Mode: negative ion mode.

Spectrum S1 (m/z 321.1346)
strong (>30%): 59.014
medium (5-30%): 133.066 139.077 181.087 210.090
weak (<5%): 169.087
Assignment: Ion C17H21O6-, likely [M-H]- of C17H22O6; structure open. Class: Prenol lipids. Estimated probability 0.99. Collision energy 27.5.
Peak assignments: 59.014: C2H3O2-; 133.066: C9H9O-; 139.077: C8H11O2-; 169.087: C9H13O3-; 181.087: C10H13O3-

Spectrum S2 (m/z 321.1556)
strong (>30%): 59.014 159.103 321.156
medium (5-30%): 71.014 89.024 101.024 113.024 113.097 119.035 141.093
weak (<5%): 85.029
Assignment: Ion C14H25O8-, likely [M-H]- of C14H26O8; structure open. Class: Fatty Acyls. Estimated probability 0.99. Collision energy 27.5.
Peak assignments: 59.014: C2H3O2-; 71.014: C3H3O2-; 85.029: C4H5O2-; 89.024: C3H5O3-; 101.024: C4H5O3-; 113.024: C5H5O3-; 113.097: C7H13O-; 119.035: C4H7O4-; 141.093: C8H13O2-; 159.103: C8H15O3-; 321.156: C14H25O8- (precursor)
Possible structures for C14H26O8 [M-H]- (probability): CCCCCCC(OC1OC(CO)C(O)C(O)C1O)C(=O)O (in silico) 0.16; something else 0.84

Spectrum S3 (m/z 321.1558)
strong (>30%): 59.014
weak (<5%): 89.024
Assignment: Ion C14H25O8-, likely [M-H]- of C14H26O8; structure open. Estimated probability 0.72. Collision energy 27.5.
Peak assignments: 59.014: C2H3O2-; 89.024: C3H5O3-

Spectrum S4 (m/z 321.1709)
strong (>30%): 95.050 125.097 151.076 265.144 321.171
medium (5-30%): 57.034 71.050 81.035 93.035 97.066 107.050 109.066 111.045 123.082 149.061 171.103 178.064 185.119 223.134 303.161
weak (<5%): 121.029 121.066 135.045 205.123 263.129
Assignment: Ion C18H25O5-, likely [M-H]- of C18H26O5; structure open. Estimated probability 0.99. Collision energy 27.5.
Peak assignments: 57.034: C3H5O-; 71.050: C4H7O-; 81.035: C5H5O-; 93.035: C6H5O-; 95.050: C6H7O-; 97.066: C6H9O-; 107.050: C7H7O-; 109.066: C7H9O-; 111.045: C6H7O2-; 121.029: C7H5O2-; 121.066: C8H9O-; 123.082: C8H11O-; 125.097: C8H13O-; 135.045: C8H7O2-; 149.061: C9H9O2-; 151.076: C9H11O2-; 171.103: C9H15O3-; 185.119: C10H17O3-; 205.123: C13H17O2-; 223.134: C13H19O3- (loss of C5H6O2); 263.129: C15H19O4- (loss of C3H6O); 265.144: C15H21O4- (loss of C3H4O); 303.161: C18H23O4- (loss of H2O); 321.171: C18H25O5- (precursor)

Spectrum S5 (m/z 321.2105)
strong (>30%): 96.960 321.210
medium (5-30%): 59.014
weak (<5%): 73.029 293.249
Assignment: The ion is C16H33O4S-. Estimated probability 0.95. Collision energy 27.5.
Peak assignments: 59.014: C2H3O2-; 73.029: C3H5O2-; 96.960: HO4S-; 321.210: C16H33O4S- (precursor)

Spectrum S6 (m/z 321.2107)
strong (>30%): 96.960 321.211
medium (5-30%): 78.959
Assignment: The ion is C16H33O4S-. Estimated probability 0.93. Collision energy 27.5.
Peak assignments: 96.960: HO4S-; 321.211: C16H33O4S- (precursor)

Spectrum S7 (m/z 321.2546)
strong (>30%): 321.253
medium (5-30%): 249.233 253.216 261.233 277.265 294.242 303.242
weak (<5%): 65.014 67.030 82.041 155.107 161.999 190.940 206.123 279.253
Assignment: The ion is C19H33N2O2-. Estimated probability 0.96. Collision energy 27.5.
Peak assignments: 65.014: C3HN2-; 67.030: C3H3N2-; 155.107: C9H15O2-; 249.233: C16H29N2- (loss of C3H4O2); 261.233: C17H29N2- (loss of C2H4O2); 277.265: C18H33N2- (loss of CO2); 321.253: C19H33N2O2- (precursor)

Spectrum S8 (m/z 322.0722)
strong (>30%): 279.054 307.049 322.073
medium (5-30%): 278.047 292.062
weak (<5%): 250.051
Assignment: The ion is C18H12NO5-. Estimated probability 0.99. Collision energy 27.5.
Peak assignments: 250.051: C15H8NO3- (loss of C3H4O2); 279.054: C16H9NO4-•; 292.062: C17H10NO4- (loss of CH2O); 307.049: C17H9NO5-•; 322.073: C18H12NO5- (precursor)

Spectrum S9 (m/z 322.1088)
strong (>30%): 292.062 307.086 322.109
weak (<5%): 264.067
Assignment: Ion C19H16NO4-, likely [M-H]- of C19H17NO4; structure open. Estimated probability 1.00. Collision energy 27.5.
Peak assignments: 264.067: C16H10NO3- (loss of C3H6O); 292.062: C17H10NO4- (loss of C2H6); 307.086: C18H13NO4-•; 322.109: C19H16NO4- (precursor)

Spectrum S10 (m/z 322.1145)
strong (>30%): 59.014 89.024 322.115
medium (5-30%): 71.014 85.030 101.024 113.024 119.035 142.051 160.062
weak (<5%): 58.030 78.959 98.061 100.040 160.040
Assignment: Ion C12H20NO9-, likely [M-H]- of C12H21NO9; structure open. Estimated probability 0.98. Collision energy 27.5.
Peak assignments: 58.030: C2H4NO-; 59.014: C2H3O2-; 71.014: C3H3O2-; 85.030: C4H5O2-; 89.024: C3H5O3-; 98.061: C5H8NO-; 100.040: C4H6NO2-; 101.024: C4H5O3-; 113.024: C5H5O3-; 119.035: C4H7O4-; 142.051: C6H8NO3-; 160.040: C9H6NO2-; 160.062: C6H10NO4-; 322.115: C12H20NO9- (precursor)

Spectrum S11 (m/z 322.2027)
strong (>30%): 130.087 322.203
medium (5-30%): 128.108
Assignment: Ion C18H28NO4-, likely [M-H]- of C18H29NO4; structure open. Class: Carboxylic acids and derivatives. Estimated probability 0.98. Collision energy 27.5.
Peak assignments: 128.108: C7H14NO-; 130.087: C6H12NO2-; 322.203: C18H28NO4- (precursor)
Possible structures for C18H29NO4 [M-H]- (probability): JA-L-Ile, CCC=CCC1C(=O)CCC1CC(=O)NC(C(=O)O)C(C)CC 0.30; CCC=CCC1C(=O)CCC1CC(=O)NC(CC(C)C)C(=O)O 0.13; something else 0.57

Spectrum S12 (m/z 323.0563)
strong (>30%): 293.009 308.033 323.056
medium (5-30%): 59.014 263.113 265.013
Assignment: Ion C18H11O6-, likely [M-H]- of C18H12O6; structure open. Estimated probability 0.87. Collision energy 27.5.
Peak assignments: 59.014: C2H3O2-; 323.056: C18H11O6- (precursor)

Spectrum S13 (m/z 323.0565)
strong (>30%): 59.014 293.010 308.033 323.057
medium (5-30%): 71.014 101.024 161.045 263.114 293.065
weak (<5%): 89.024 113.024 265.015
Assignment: Ion C18H11O6-, likely [M-H]- of C18H12O6; structure open. Estimated probability 0.87. Collision energy 27.5.
Peak assignments: 59.014: C2H3O2-; 71.014: C3H3O2-; 323.057: C18H11O6- (precursor)

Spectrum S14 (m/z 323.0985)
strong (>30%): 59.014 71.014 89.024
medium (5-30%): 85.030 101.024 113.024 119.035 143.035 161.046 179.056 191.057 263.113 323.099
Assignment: Ion C12H19O10-, likely [M-H]- of C12H20O10; structure open. Estimated probability 0.93. Collision energy 27.5.
Peak assignments: 59.014: C2H3O2-; 71.014: C3H3O2-; 85.030: C4H5O2-; 89.024: C3H5O3-; 101.024: C4H5O3-; 113.024: C5H5O3-; 119.035: C4H7O4-; 143.035: C6H7O4-; 161.046: C6H9O5-; 179.056: C6H11O6-; 191.057: C7H11O6-; 323.099: C12H19O10- (precursor)

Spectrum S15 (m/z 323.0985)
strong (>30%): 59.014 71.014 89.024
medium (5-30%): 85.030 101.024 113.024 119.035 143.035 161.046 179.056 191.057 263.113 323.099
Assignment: Ion C12H19O10-, likely [M-H]- of C12H20O10; structure open. Estimated probability 0.93. Collision energy 27.5.
Peak assignments: 59.014: C2H3O2-; 71.014: C3H3O2-; 85.030: C4H5O2-; 89.024: C3H5O3-; 101.024: C4H5O3-; 113.024: C5H5O3-; 119.035: C4H7O4-; 143.035: C6H7O4-; 161.046: C6H9O5-; 179.056: C6H11O6-; 191.057: C7H11O6-; 323.099: C12H19O10- (precursor)

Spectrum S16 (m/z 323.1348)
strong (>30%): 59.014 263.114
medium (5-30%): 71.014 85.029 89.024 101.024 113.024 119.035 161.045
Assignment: The ion is C13H23O9-. Estimated probability 1.00. Collision energy 27.5.
Peak assignments: 59.014: C2H3O2-; 71.014: C3H3O2-; 85.029: C4H5O2-; 89.024: C3H5O3-; 101.024: C4H5O3-; 113.024: C5H5O3-; 119.035: C4H7O4-; 161.045: C6H9O5-; 263.114: C11H19O7- (loss of C2H4O2)

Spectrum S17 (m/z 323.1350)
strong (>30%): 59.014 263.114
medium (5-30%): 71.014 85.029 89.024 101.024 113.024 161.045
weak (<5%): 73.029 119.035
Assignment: The ion is C13H23O9-. Estimated probability 1.00. Collision energy 27.5.
Peak assignments: 59.014: C2H3O2-; 71.014: C3H3O2-; 73.029: C3H5O2-; 85.029: C4H5O2-; 89.024: C3H5O3-; 101.024: C4H5O3-; 113.024: C5H5O3-; 119.035: C4H7O4-; 161.045: C6H9O5-; 263.114: C11H19O7- (loss of C2H4O2)

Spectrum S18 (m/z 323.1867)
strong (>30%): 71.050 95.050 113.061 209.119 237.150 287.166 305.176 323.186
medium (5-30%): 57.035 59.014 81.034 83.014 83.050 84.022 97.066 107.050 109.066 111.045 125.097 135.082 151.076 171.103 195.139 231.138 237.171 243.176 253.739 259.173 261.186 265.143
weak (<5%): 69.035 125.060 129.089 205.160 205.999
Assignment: Ion C18H27O5-, likely [M-H]- of C18H28O5; structure open. Estimated probability 0.95. Collision energy 27.5.
Peak assignments: 57.035: C3H5O-; 59.014: C2H3O2-; 69.035: C4H5O-; 71.050: C4H7O-; 81.034: C5H5O-; 83.014: C4H3O2-; 83.050: C5H7O-; 95.050: C6H7O-; 97.066: C6H9O-; 107.050: C7H7O-; 109.066: C7H9O-; 111.045: C6H7O2-; 113.061: C6H9O2-; 125.060: C7H9O2-; 125.097: C8H13O-; 135.082: C9H11O-; 151.076: C9H11O2-; 171.103: C9H15O3-; 195.139: C12H19O2-; 205.160: C14H21O-; 209.119: C12H17O3-; 231.138: C15H19O2- (loss of C3H8O3); 237.150: C14H21O3- (loss of C4H6O2); 243.176: C17H23O- (loss of CH4O4); 261.186: C17H25O2- (loss of CH2O3); 287.166: C18H23O3- (loss of 2 H2O); 305.176: C18H25O4- (loss of H2O); 323.186: C18H27O5- (precursor)

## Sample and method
Source given for the study: Coptis chinensis
Instrument: Q Exactive
Data set: Reference metabolome of Coptis chinensis, several tissues, redundant spectra removed
